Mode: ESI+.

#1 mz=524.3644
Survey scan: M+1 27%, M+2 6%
101.0581 (2) | 104.1054 (79) C5H14NO+ | 105.0708 (3) | 105.1066 (3) | 119.0858 (3) | 121.0970 (1) | 123.1137 (5) | 124.9988 (17) C2H6O4P+
135.0796 (3) | 136.0864 (3) | 137.1276 (3) | 150.0983 (1) | 156.1762 (4) | 159.1123 (5) | 166.0422 (2) | 166.0594 (5)
184.0703 (100) | 185.0706 (4) | 186.0891 (3) | 243.0965 (2) | 247.1430 (3) | 279.1935 (2) | 283.2776 (3) | 289.1568 (2)
312.1489 (2) | 330.1342 (3) | 339.2830 (3) | 341.3000 (4)
Call: Level 3: LPC 18:0 | C26H54NO7P | [M+H]+. The spectrum gives chain length, not branching or attachment site. tR 10.9 min. CE 39.

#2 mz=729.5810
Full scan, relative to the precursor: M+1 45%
124.9971 (20) C4HN2O3+ | 146.0906 (2) | 166.0595 (2) | 184.0708 (100) C5H15NO4P+ | 211.1106 (4) | 256.2582 (1) | 259.1432 (3) | 283.2581 (1)
412.7229 (2) | 571.4229 (1)
Call: SM 36:2;O2, C41H81N2O6P, [M+H]+; sphingomyelin by its class-specific fragments. Only the total of carbons and double bonds is known. tR 11.3 min. CE 55.9.

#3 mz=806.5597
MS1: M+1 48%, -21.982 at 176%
104.1091 (5) | 124.9950 (20) | 163.0129 (2) | 184.0704 (100) C9H12O4+• | 219.1054 (2) | 324.2211 (4)
Call: Composition C46H81NO8P+; not identified further. Likely class: Glycerophospholipids. tR 11.3 min. CE 62.

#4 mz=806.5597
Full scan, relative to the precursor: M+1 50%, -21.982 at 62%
104.1021 (3) | 124.9983 (35) C2H6O4P+ | 163.0129 (3) | 163.0807 (3) | 166.0655 (2) | 183.9172 (7) | 184.0376 (2) | 184.0704 (100) C9H12O4+•
195.1131 (3) | 225.1208 (1) | 431.2513 (3) | 489.2149 (2)
Call: Lipid: PC 38:6 (C46H80NO8P, [M+H]+). Only the total of carbons and double bonds is known. tR 11.0 min. CE 62.

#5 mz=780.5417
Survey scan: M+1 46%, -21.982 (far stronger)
104.1056 (3) | 109.0987 (3) | 119.0817 (7) | 124.9961 (32) | 129.0806 (2) | 131.0837 (3) | 135.0769 (5) C7H12NaO+ | 135.1134 (6)
143.0800 (3) | 146.9838 (3) | 149.1299 (8) | 159.0751 (7) | 162.9468 (9) | 181.0989 (1) | 184.0423 (5) | 184.0695 (100)
304.0822 (2) | 372.2175 (5) | 398.2083 (3) | 420.2498 (2) | 770.3533 (2)
Call: Composition C42H80NNaO8P+; not identified further. Likely class: Glycerophospholipids. This ion alone may not settle the call. tR 11.0 min. CE 60.

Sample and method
Species: Homo sapiens
Instrument: Agilent 6550 QTOF
Sample: clinical group: unexplained infertility; method: RPLC positive mode; material: follicular fluid; fertility status: UI; sample source: Follicular fluid
Title: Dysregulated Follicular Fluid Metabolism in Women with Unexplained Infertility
